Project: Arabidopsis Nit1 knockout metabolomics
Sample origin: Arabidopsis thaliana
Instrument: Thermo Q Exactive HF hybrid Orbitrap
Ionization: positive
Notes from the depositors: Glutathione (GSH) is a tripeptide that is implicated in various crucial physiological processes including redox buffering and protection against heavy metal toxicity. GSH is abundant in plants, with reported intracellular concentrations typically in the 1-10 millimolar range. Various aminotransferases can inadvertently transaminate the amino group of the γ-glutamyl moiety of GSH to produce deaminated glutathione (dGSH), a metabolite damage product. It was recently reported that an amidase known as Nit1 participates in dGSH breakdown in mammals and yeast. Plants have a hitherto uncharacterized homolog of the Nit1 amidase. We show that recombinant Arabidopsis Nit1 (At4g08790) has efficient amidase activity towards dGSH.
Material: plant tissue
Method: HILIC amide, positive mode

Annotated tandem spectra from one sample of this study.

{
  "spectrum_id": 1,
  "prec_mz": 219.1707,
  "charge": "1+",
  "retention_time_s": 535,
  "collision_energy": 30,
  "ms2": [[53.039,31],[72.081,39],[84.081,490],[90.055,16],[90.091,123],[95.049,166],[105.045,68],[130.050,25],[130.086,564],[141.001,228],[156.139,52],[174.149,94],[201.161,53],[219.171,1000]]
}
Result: Likely formula C10H22N2O3 ([M+H]+, ion C10H23N2O3+). Class: Carboxylic acids and derivatives.
Peak formulas, by exact mass: 53.039 = C4H5+ (loss of C6H18N2O3); 72.081 = C4H10N+ (loss of C6H13NO3); 84.081 = C5H10N+ (loss of C5H13NO3); 90.091 = C4H12NO+ (loss of C6H11NO2); 95.049 = C6H7O+ (loss of C4H16N2O2); 130.086 = C6H12NO2+ (loss of C4H11NO); 156.139 = C9H18NO+ (loss of CH5NO2); 174.149 = C9H20NO2+ (loss of CH3NO); 201.161 = C10H21N2O2+ (loss of H2O); 219.171 = C10H23N2O3+ precursor
Ranked candidates for C10H22N2O3 [M+H]+: CCC(O)CNCCCCC(N)C(=O)O (in silico), p=5%; CC(O)C(C)NCCCCC(N)C(=O)O (in silico), p=4%; NC(CCCCNCCCCO)C(=O)O (in silico), p=3%; something else, p=88%

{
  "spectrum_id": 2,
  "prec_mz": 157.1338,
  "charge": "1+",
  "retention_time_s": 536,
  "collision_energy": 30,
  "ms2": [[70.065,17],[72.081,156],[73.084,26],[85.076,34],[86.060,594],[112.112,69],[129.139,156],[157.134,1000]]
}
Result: The ion is C8H17N2O+.
Peak formulas, by exact mass: 72.081 = C4H10N+ (loss of C4H7NO); 85.076 = C4H9N2+ (loss of C4H8O); 86.060 = C4H8NO+ (loss of C4H9N); 112.112 = C7H14N+ (loss of CH3NO); 129.139 = C7H17N2+ (loss of CO); 157.134 = C8H17N2O+ precursor

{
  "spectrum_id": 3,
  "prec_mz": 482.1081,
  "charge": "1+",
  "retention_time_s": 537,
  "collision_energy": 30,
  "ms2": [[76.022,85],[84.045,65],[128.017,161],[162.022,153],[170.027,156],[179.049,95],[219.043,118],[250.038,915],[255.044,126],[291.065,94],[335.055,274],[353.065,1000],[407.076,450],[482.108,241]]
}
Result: Likely formula C16H23N3O12S ([M+H]+, ion C16H24N3O12S+). Class: Carboxylic acids and derivatives.
Peak formulas, by exact mass: 76.022 = C2H6NS+; 84.045 = C4H6NO+; 128.017 = C5H6NOS+; 162.022 = C5H8NO3S+; 170.027 = C7H8NO2S+; 250.038 = C8H12NO6S+; 255.044 = C10H11N2O4S+; 291.065 = C10H15N2O6S+ (loss of C6H9NO6); 335.055 = C11H15N2O8S+ (loss of C5H9NO4); 353.065 = C11H17N2O9S+ (loss of C5H7NO3); 407.076 = C14H19N2O10S+ (loss of C2H5NO2); 482.108 = C16H24N3O12S+ precursor

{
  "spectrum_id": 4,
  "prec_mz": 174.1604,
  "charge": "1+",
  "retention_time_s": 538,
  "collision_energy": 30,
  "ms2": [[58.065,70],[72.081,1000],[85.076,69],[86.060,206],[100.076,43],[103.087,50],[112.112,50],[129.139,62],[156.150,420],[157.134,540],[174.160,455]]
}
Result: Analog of 3-hydroxypropionyl spermidine (NCCCNCCCCNC(=O)CCO); mass difference -44.0262, -C2H4O. Ion C8H20N3O+, neutral C8H19N3O. Treat the relationship as a lead only.
Peak formulas, by exact mass: 58.065 = C3H8N+ (loss of C5H12N2O); 72.081 = C4H10N+ (loss of C4H10N2O); 86.060 = C4H8NO+ (loss of C4H12N2); 100.076 = C5H10NO+ (loss of C3H10N2); 103.087 = C4H11N2O+ (loss of C4H9N); 112.112 = C7H14N+ (loss of CH6N2O); 129.139 = C7H17N2+ (loss of CH3NO); 156.150 = C8H18N3+ (loss of H2O); 157.134 = C8H17N2O+ (loss of NH3); 174.160 = C8H20N3O+ precursor

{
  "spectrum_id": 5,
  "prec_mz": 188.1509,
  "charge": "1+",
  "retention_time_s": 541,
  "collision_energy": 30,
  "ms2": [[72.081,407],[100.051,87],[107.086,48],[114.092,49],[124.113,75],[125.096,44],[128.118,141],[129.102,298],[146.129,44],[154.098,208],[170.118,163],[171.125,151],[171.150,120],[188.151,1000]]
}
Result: Likely formula C7H17N5O ([M+H]+, ion C7H18N5O+). Class: Carboxylic acids and derivatives.
Peak formulas, by exact mass: 72.081 = C4H10N+ (loss of C3H8N4O); 100.051 = C3H6N3O+ (loss of C4H12N2); 128.118 = C6H14N3+ (loss of CH4N2O); 129.102 = C6H13N2O+ (loss of CH5N3); 146.129 = C6H16N3O+ (loss of CH2N2); 171.125 = C7H15N4O+ (loss of NH3); 188.151 = C7H18N5O+ precursor
Ranked candidates for C7H17N5O [M+H]+: N=C(N)NCCCCNC(=O)CN (in silico), p=7%; N=C(N)NCC(=O)NCCCCN (in silico), p=5%; something else, p=88%

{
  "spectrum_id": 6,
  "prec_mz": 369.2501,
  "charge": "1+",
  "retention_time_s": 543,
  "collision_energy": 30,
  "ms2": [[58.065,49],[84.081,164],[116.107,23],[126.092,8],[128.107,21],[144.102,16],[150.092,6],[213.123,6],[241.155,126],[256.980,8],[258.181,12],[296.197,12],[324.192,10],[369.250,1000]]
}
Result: Best ion formula, uncertain: C18H33N4O4+.
Peak formulas, by exact mass: 58.065 = C3H8N+; 84.081 = C5H10N+; 116.107 = C6H14NO+; 126.092 = C7H12NO+; 128.107 = C7H14NO+; 144.102 = C7H14NO2+; 241.155 = C12H21N2O3+ (loss of C6H12N2O); 258.181 = C12H24N3O3+ (loss of C6H9NO); 296.197 = C15H26N3O3+ (loss of C3H7NO); 324.192 = C16H26N3O4+ (loss of C2H7N); 369.250 = C18H33N4O4+ precursor

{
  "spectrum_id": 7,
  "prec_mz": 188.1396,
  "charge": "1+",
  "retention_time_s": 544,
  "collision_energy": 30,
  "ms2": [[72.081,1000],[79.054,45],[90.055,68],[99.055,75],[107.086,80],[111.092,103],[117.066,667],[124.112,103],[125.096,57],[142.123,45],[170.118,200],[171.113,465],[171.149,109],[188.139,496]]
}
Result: Likely formula C8H17N3O2 ([M+H]+, ion C8H18N3O2+). Class: Carboxylic acids and derivatives.
Peak formulas, by exact mass: 72.081 = C4H10N+ (loss of C4H8N2O2); 79.054 = C6H7+ (loss of C2H11N3O2); 90.055 = C3H8NO2+ (loss of C5H10N2); 99.055 = C4H7N2O+ (loss of C4H11NO); 111.092 = C6H11N2+ (loss of C2H7NO2); 117.066 = C4H9N2O2+ (loss of C4H9N); 171.113 = C8H15N2O2+ (loss of NH3); 188.139 = C8H18N3O2+ precursor

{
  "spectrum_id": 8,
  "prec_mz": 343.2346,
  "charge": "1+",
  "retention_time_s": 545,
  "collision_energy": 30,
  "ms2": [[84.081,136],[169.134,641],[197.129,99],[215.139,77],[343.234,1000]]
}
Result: Likely formula C16H30N4O4 ([M+H]+, ion C16H31N4O4+).
Peak formulas, by exact mass: 84.081 = C5H10N+; 169.134 = C9H17N2O+ (loss of C7H14N2O3); 197.129 = C10H17N2O2+ (loss of C6H14N2O2); 215.139 = C10H19N2O3+ (loss of C6H12N2O); 343.234 = C16H31N4O4+ precursor

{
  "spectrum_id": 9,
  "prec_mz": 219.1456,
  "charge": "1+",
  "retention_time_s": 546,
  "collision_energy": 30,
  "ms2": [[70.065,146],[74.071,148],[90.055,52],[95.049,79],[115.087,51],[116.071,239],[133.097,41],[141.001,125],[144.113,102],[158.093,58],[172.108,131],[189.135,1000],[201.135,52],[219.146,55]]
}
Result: Likely formula C8H18N4O3 ([M+H]+, ion C8H19N4O3+). Class: Carboxylic acids and derivatives.
Peak formulas, by exact mass: 70.065 = C4H8N+ (loss of C4H11N3O3); 90.055 = C3H8NO2+ (loss of C5H11N3O); 95.049 = C6H7O+ (loss of C2H12N4O2); 115.087 = C5H11N2O+ (loss of C3H8N2O2); 116.071 = C5H10NO2+ (loss of C3H9N3O); 133.097 = C5H13N2O2+ (loss of C3H6N2O); 144.113 = C6H14N3O+ (loss of C2H5NO2); 158.093 = C6H12N3O2+ (loss of C2H7NO); 172.108 = C7H14N3O2+ (loss of CH5NO); 189.135 = C7H17N4O2+ (loss of CH2O); 201.135 = C8H17N4O2+ (loss of H2O); 219.146 = C8H19N4O3+ precursor

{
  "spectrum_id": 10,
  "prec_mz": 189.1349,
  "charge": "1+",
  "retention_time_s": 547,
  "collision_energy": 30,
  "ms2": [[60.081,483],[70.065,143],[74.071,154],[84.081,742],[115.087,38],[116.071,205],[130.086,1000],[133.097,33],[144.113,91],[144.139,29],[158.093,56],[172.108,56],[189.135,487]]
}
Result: The ion is C7H17N4O2+. Class: Carboxylic acids and derivatives.
Peak formulas, by exact mass: 60.081 = C3H10N+ (loss of C4H7N3O2); 70.065 = C4H8N+ (loss of C3H9N3O2); 84.081 = C5H10N+ (loss of C2H7N3O2); 116.071 = C5H10NO2+ (loss of C2H7N3); 130.086 = C6H12NO2+ (loss of CH5N3); 144.113 = C6H14N3O+ (loss of CH3NO); 158.093 = C6H12N3O2+ (loss of CH5N); 172.108 = C7H14N3O2+ (loss of NH3); 189.135 = C7H17N4O2+ precursor

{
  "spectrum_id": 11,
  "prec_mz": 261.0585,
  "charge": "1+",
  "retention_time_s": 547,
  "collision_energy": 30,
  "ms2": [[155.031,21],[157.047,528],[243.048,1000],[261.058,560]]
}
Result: Likely formula C8H14O8 ([M+Na]+, ion C8H14NaO8+).
Peak formulas, by exact mass: 157.047 = C5H10NaO4+ (loss of C3H4O4); 243.048 = C8H12NaO7+ (loss of H2O); 261.058 = C8H14NaO8+ precursor
Ranked candidates for C8H14O8 [M+Na]+: 3-Deoxy-manno-oct-2-ulosonic acid, O=C(O)C1(O)CC(O)C(O)C(C(O)CO)O1, p=29%; O=C(O)C1(O)CC(O)C(C(O)C(O)CO)O1, p=4%; CC(O)C(O)C(O)C(O)C(O)C(=O)C(=O)O (in silico), p=3%; something else, p=64%

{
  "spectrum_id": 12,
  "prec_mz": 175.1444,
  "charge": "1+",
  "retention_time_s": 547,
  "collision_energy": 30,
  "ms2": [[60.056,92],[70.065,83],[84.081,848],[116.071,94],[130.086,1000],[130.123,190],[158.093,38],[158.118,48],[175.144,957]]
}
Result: Likely formula C8H18N2O2 ([M+H]+, ion C8H19N2O2+). Class: Carboxylic acids and derivatives.
Peak formulas, by exact mass: 70.065 = C4H8N+ (loss of C4H11NO2); 84.081 = C5H10N+ (loss of C3H9NO2); 116.071 = C5H10NO2+ (loss of C3H9N); 130.086 = C6H12NO2+ (loss of C2H7N); 130.123 = C7H16NO+ (loss of CH3NO); 158.118 = C8H16NO2+ (loss of NH3); 175.144 = C8H19N2O2+ precursor
Ranked candidates for C8H18N2O2 [M+H]+: N6,N6-Dimethyllysine, CN(C)CCCCC(N)C(=O)O, p=38%; 2-amino-6-(ethylamino)hexanoic acid, CCNCCCCC(N)C(=O)O, p=5%; something else, p=57%

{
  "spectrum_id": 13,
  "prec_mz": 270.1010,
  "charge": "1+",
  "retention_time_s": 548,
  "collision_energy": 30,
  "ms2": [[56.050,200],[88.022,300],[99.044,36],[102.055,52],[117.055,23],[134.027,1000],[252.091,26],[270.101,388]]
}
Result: Likely formula C9H19NO6S ([M+H]+, ion C9H20NO6S+). Class: Carboxylic acids and derivatives.
Peak formulas, by exact mass: 56.050 = C3H6N+; 88.022 = C3H6NS+ (loss of C6H14O6); 102.055 = C4H8NO2+ (loss of C5H12O4S); 134.027 = C4H8NO2S+ (loss of C5H12O4); 270.101 = C9H20NO6S+ precursor
Ranked candidates for C9H19NO6S [M+H]+: NC(CCSCC(O)C(O)C(O)CO)C(=O)O (in silico), p=18%; something else, p=82%

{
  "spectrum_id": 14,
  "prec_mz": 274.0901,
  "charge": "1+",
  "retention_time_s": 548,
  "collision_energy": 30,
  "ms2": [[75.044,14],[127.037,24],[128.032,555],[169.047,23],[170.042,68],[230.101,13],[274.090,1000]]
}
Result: Likely formula C9H17NO7 ([M+Na]+, ion C9H17NNaO7+).
Peak formulas, by exact mass: 127.037 = C4H8NaO3+ (loss of C5H9NO4); 128.032 = C3H7NNaO3+ (loss of C6H10O4); 169.047 = C6H10NaO4+ (loss of C3H7NO3); 170.042 = C5H9NNaO4+ (loss of C4H8O3); 274.090 = C9H17NNaO7+ precursor
Ranked candidates for C9H17NO7 [M+Na]+: CC1OC(OCC(N)C(=O)O)C(O)C(O)C1O, p=28%; CC1OC(NC(CO)C(=O)O)C(O)C(O)C1O, p=11%; something else, p=61%

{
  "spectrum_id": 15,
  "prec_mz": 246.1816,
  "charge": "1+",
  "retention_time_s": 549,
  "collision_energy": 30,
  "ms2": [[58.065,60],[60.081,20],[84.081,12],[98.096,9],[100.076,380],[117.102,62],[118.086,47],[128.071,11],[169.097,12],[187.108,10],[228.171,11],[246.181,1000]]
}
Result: Likely formula C11H24N3O3 ([M]+, ion C11H24N3O3+). Class: Carboxylic acids and derivatives.
Peak formulas, by exact mass: 58.065 = C3H8N+ (loss of C8H16N2O3); 60.081 = C3H10N+ (loss of C8H14N2O3); 100.076 = C5H10NO+ (loss of C6H14N2O2); 117.102 = C5H13N2O+ (loss of C6H11NO2); 118.086 = C5H12NO2+ (loss of C6H12N2O); 246.181 = C11H24N3O3+ precursor
Ranked candidates for C11H24N3O3 [M]+: C[N+](C)(C)CC(=O)NCCCCC(N)C(=O)O, p=22%; C[N+](C)(C)CC(=O)NC(CCCCN)C(=O)O (in silico), p=12%; something else, p=66%

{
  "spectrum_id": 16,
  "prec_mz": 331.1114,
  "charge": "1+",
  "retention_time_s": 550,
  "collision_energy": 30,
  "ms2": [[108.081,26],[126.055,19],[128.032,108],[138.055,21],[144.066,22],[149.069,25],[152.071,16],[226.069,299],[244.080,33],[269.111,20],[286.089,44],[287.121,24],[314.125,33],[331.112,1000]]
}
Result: Likely formula C11H20N2O8 ([M+Na]+, ion C11H20N2NaO8+). Class: Organooxygen compounds.
Peak formulas, by exact mass: 108.081 = C7H10N+; 126.055 = C6H8NO2+; 128.032 = C3H7NNaO3+; 138.055 = C7H8NO2+ (loss of C4H12NNaO6); 144.066 = C6H10NO3+ (loss of C5H10NNaO5); 149.069 = C6H10N2NaO+ (loss of C5H10O7); 152.071 = C8H10NO2+ (loss of C3H10NNaO6); 226.069 = C8H13NNaO5+ (loss of C3H7NO3); 244.080 = C8H15NNaO6+ (loss of C3H5NO2); 269.111 = C10H18N2NaO5+ (loss of CH2O3); 286.089 = C10H17NNaO7+ (loss of CH3NO); 331.112 = C11H20N2NaO8+ precursor
Ranked candidates for C11H20N2O8 [M+Na]+: Tn Antigen, CC(=O)NC1C(OCC(N)C(=O)O)OC(CO)C(O)C1O, p=48%; CC(=O)NC1C(NC(CO)C(=O)O)OC(CO)C(O)C1O, p=4%; something else, p=48%

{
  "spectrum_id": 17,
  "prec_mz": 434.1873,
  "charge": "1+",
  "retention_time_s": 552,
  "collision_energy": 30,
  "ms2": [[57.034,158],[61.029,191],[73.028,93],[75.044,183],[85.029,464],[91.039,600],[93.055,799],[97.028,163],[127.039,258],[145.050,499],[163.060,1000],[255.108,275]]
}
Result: Likely formula C15H28O13 ([M+NH4]+, ion C15H32NO13+). Class: Glycerolipids.
Peak formulas, by exact mass: 57.034 = C3H5O+; 61.029 = C2H5O2+; 73.028 = C3H5O2+; 75.044 = C3H7O2+; 85.029 = C4H5O2+; 91.039 = C3H7O3+; 93.055 = C3H9O3+; 97.028 = C5H5O2+; 127.039 = C6H7O3+; 145.050 = C6H9O4+; 163.060 = C6H11O5+; 255.108 = C9H19O8+ (loss of C6H13NO5)
Ranked candidates for C15H28O13 [M+NH4]+: OCC(O)COC1OC(COC2OC(CO)C(O)C(O)C2O)C(O)C(O)C1O, p=9%; OCC1OC(OCC(O)COC2OC(CO)C(O)C(O)C2O)C(O)C(O)C1O, p=5%; 2-(D-glucopyranosyloxy)-3-hydroxypropyl D-galactopyranoside, OCC(COC1OC(CO)C(O)C(O)C1O)OC1OC(CO)C(O)C(O)C1O, p=4%; something else, p=82%

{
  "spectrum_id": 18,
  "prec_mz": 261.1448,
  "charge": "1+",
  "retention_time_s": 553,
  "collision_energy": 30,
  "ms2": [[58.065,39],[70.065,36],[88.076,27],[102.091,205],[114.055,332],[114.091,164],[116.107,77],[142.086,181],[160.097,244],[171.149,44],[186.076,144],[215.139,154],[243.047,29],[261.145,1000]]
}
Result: Likely formula C11H20N2O5 ([M+H]+, ion C11H21N2O5+). Class: Carboxylic acids and derivatives.
Peak formulas, by exact mass: 58.065 = C3H8N+; 70.065 = C4H8N+ (loss of C7H13NO5); 88.076 = C4H10NO+ (loss of C7H11NO4); 102.091 = C5H12NO+ (loss of C6H9NO4); 114.055 = C5H8NO2+ (loss of C6H13NO3); 114.091 = C6H12NO+ (loss of C5H9NO4); 116.107 = C6H14NO+ (loss of C5H7NO4); 142.086 = C7H12NO2+ (loss of C4H9NO3); 160.097 = C7H14NO3+ (loss of C4H7NO2); 171.149 = C9H19N2O+ (loss of C2H2O4); 186.076 = C8H12NO4+ (loss of C3H9NO); 215.139 = C10H19N2O3+ (loss of CH2O2); 261.145 = C11H21N2O5+ precursor
Ranked candidates for C11H20N2O5 [M+H]+: O=C(O)C(CCN1CCC1C(=O)O)NCCCO (in silico), p=16%; something else, p=84%

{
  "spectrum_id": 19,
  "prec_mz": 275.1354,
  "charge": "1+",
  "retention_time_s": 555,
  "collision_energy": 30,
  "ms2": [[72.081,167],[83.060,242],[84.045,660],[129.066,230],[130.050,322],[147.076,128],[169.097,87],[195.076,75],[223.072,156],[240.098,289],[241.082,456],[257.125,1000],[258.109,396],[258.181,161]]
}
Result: Likely formula C10H18N4O5 ([M+H]+, ion C10H19N4O5+). Class: Carboxylic acids and derivatives.
Peak formulas, by exact mass: 72.081 = C4H10N+; 83.060 = C4H7N2+ (loss of C6H12N2O5); 84.045 = C4H6NO+ (loss of C6H13N3O4); 129.066 = C5H9N2O2+ (loss of C5H10N2O3); 130.050 = C5H8NO3+ (loss of C5H11N3O2); 147.076 = C5H11N2O3+ (loss of C5H8N2O2); 169.097 = C8H13N2O2+ (loss of C2H6N2O3); 195.076 = C9H11N2O3+ (loss of CH8N2O2); 240.098 = C10H14N3O4+ (loss of H2O + NH3); 257.125 = C10H17N4O4+ (loss of H2O); 258.109 = C10H16N3O5+ (loss of NH3)
Ranked candidates for C10H18N4O5 [M+H]+: H-Gln-Gln-OH, NC(=O)CCC(N)C(=O)NC(CCC(N)=O)C(=O)O, p=42%; something else, p=58%

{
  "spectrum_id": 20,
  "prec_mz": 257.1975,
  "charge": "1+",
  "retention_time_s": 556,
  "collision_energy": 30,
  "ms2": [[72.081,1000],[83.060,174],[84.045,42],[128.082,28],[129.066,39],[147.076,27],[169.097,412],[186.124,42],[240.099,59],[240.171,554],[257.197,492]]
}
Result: Likely formula C12H24N4O2 ([M+H]+, ion C12H25N4O2+). Class: Carboxylic acids and derivatives.
Peak formulas, by exact mass: 72.081 = C4H10N+ (loss of C8H15N3O2); 83.060 = C4H7N2+ (loss of C8H18N2O2); 84.045 = C4H6NO+ (loss of C8H19N3O); 169.097 = C8H13N2O2+ (loss of C4H12N2); 186.124 = C8H16N3O2+ (loss of C4H9N); 240.171 = C12H22N3O2+ (loss of NH3); 257.197 = C12H25N4O2+ precursor
Ranked candidates for C12H24N4O2 [M+H]+: NCCCCNCCCNC(=O)C1CCC(=O)N1 (in silico), p=16%; something else, p=84%

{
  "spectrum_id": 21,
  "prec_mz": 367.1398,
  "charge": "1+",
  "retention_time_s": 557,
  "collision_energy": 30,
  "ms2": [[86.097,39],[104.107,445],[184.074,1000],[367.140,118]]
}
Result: The ion is C10H29N2O8P2+. This ion alone may not settle the call.
Peak formulas, by exact mass: 104.107 = C5H14NO+; 184.074 = C5H15NO4P+ (loss of C5H14NO4P); 367.140 = C10H29N2O8P2+ precursor

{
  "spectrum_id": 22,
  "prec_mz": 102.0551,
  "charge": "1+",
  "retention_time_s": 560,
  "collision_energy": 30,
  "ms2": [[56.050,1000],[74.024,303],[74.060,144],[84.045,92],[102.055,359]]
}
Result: The ion is C4H8NO2+. Class: Carboxylic acids and derivatives.
Peak formulas, by exact mass: 56.050 = C3H6N+ (loss of CH2O2); 74.024 = C2H4NO2+ (loss of C2H4); 74.060 = C3H8NO+ (loss of CO); 84.045 = C4H6NO+ (loss of H2O); 102.055 = C4H8NO2+ precursor

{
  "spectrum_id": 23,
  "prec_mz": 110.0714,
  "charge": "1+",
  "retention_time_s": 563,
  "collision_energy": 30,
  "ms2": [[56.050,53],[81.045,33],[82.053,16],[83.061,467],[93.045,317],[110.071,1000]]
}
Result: The ion is C5H8N3+. Possibly formed in the source.
Peak formulas, by exact mass: 56.050 = C3H6N+ (loss of C2H2N2); 81.045 = C4H5N2+ (loss of CH3N); 83.061 = C4H7N2+ (loss of HCN); 93.045 = C5H5N2+ (loss of NH3); 110.071 = C5H8N3+ precursor

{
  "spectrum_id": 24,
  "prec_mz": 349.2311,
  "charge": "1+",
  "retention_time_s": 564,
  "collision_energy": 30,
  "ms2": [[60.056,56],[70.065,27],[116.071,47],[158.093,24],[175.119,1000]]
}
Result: The ion is C12H29N8O4+. Class: Carboxylic acids and derivatives.
Peak formulas, by exact mass: 116.071 = C5H10NO2+; 175.119 = C6H15N4O2+ (loss of C6H14N4O2)

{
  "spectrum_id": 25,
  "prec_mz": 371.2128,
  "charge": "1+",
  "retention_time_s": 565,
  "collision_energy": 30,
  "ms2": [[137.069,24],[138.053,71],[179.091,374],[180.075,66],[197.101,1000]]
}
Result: The ion is C12H28N8NaO4+. Class: Carboxylic acids and derivatives.
Peak formulas, by exact mass: 179.091 = C6H12N4NaO+ (loss of C6H16N4O3); 180.075 = C6H11N3NaO2+ (loss of C6H17N5O2); 197.101 = C6H14N4NaO2+ (loss of C6H14N4O2)

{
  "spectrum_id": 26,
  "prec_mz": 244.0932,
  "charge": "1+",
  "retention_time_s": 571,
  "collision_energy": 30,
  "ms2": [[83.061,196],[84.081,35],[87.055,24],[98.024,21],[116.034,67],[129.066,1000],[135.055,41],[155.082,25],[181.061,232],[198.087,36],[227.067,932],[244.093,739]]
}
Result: Likely formula C9H13N3O5 ([M+H]+, ion C9H14N3O5+).
Peak formulas, by exact mass: 83.061 = C4H7N2+ (loss of C5H7NO5); 116.034 = C4H6NO3+ (loss of C5H8N2O2); 129.066 = C5H9N2O2+ (loss of C4H5NO3); 135.055 = C7H7N2O+ (loss of C2H7NO4); 181.061 = C8H9N2O3+ (loss of CH5NO2); 227.067 = C9H11N2O5+ (loss of NH3); 244.093 = C9H14N3O5+ precursor
Ranked candidates for C9H13N3O5 [M+H]+: gamma-Glutamyl-beta-cyanoalanine, N#CCC(NC(=O)CCC(N)C(=O)O)C(=O)O, p=6%; N#CCCC(NC(=O)CC(N)C(=O)O)C(=O)O (in silico), p=6%; something else, p=88%

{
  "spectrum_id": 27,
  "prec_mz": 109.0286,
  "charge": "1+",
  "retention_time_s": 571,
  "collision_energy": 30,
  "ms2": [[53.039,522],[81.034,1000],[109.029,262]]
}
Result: The ion is C6H5O2+.
Peak formulas, by exact mass: 53.039 = C4H5+ (loss of C2O2); 81.034 = C5H5O+ (loss of CO); 109.029 = C6H5O2+ precursor

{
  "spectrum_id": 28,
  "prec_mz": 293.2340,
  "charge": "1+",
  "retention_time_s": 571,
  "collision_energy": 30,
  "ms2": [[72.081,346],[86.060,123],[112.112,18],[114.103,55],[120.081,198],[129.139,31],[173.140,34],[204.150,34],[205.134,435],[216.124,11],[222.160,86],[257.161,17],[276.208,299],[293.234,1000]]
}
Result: Likely formula C16H28N4O ([M+H]+, ion C16H29N4O+).
Peak formulas, by exact mass: 72.081 = C4H10N+; 86.060 = C4H8NO+; 112.112 = C7H14N+ (loss of C9H15N3O); 114.103 = C5H12N3+ (loss of C11H17NO); 120.081 = C8H10N+ (loss of C8H19N3O); 129.139 = C7H17N2+ (loss of C9H12N2O); 173.140 = C7H17N4O+ (loss of C9H12); 204.150 = C12H18N3+ (loss of C4H11NO); 205.134 = C12H17N2O+ (loss of C4H12N2); 222.160 = C12H20N3O+ (loss of C4H9N); 276.208 = C16H26N3O+ (loss of NH3); 293.234 = C16H29N4O+ precursor
Ranked candidates for C16H28N4O [M+H]+: NCCCCNCCCNC(=O)C(N)Cc1ccccc1 (in silico), p=11%; NCCCCNCCCNC(=O)CNCc1ccccc1 (in silico), p=5%; something else, p=84%

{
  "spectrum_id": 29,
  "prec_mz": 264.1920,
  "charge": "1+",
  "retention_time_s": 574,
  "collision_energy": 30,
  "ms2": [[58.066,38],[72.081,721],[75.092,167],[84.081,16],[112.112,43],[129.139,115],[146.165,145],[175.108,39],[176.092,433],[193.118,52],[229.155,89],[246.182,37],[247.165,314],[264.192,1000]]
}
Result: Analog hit: 3-hydroxypropionyl spermidine | NCCCNCCCCNC(=O)CCO | [M+H]+ | delta +46.0055 | +CH2O2. Ion C11H26N3O4+, neutral C11H25N3O4. Treat the relationship as a lead only.
Peak formulas, by exact mass: 58.066 = C3H8N+; 72.081 = C4H10N+ (loss of C7H16N2O4); 75.092 = C3H11N2+ (loss of C8H15NO4); 84.081 = C5H10N+ (loss of C6H16N2O4); 112.112 = C7H14N+ (loss of C4H12N2O4); 129.139 = C7H17N2+ (loss of C4H9NO4); 176.092 = C7H14NO4+ (loss of C4H12N2); 193.118 = C7H17N2O4+ (loss of C4H9N); 229.155 = C11H21N2O3+ (loss of H2O + NH3); 246.182 = C11H24N3O3+ (loss of H2O); 247.165 = C11H23N2O4+ (loss of NH3); 264.192 = C11H26N3O4+ precursor

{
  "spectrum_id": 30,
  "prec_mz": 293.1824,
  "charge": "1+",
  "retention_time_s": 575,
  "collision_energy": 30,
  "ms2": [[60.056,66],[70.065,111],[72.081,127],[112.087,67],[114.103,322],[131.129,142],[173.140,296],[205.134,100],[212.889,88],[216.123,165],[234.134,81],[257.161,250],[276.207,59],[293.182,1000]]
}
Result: Likely formula C11H24N4O5 ([M+H]+, ion C11H25N4O5+). Class: Organooxygen compounds.
Peak formulas, by exact mass: 70.065 = C4H8N+; 72.081 = C4H10N+; 112.087 = C5H10N3+ (loss of C6H15NO5); 114.103 = C5H12N3+ (loss of C6H13NO5); 131.129 = C5H15N4+ (loss of C6H10O5); 173.140 = C7H17N4O+ (loss of C4H8O4); 216.123 = C10H18NO4+ (loss of CH7N3O); 234.134 = C10H20NO5+ (loss of CH5N3); 257.161 = C11H21N4O3+ (loss of 2 H2O); 293.182 = C11H25N4O5+ precursor
Ranked candidates for C11H24N4O5 [M+H]+: NC(N)=NCCCCNCC(=O)C(O)C(O)C(O)CO (in silico), p=10%; NC(N)=NCCCCNC(C=O)C(O)C(O)C(O)CO (in silico), p=5%; NC(N)=NCCCCNCC1(O)OCC(O)C(O)C1O (in silico), p=3%; something else, p=82%
